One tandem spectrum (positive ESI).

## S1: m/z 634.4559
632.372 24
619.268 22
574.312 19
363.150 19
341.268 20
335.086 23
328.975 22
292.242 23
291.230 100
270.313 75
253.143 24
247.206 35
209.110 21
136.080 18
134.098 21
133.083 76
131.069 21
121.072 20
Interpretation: Fragment formulas: 341.268 C20H37O4+, 291.230 C19H31O2+, 270.313 C18H40N+, 253.143 C14H21O4+, 247.206 C17H27O+, 131.069 C6H11O3+. The ion is C33H64NO10+. Estimated probability 0.90. RT = 425 s

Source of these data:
Organisms in the study include: Acropora, Porites
Acquired on: maXis
Study design: Coral holobionts on remote reef islands were sampled along transects across the interface with competing algae or other corals. Samples A to E run from coral, through the interaction zone, into the competitor. The study tests how self versus non-self interactions change the coral metabolome.
Sample metadata: transect sample: C; setting: Millennium island; material: coral or algae tissue disc; extract: 70% methanol; method: maXis qTOF positive mode
Project: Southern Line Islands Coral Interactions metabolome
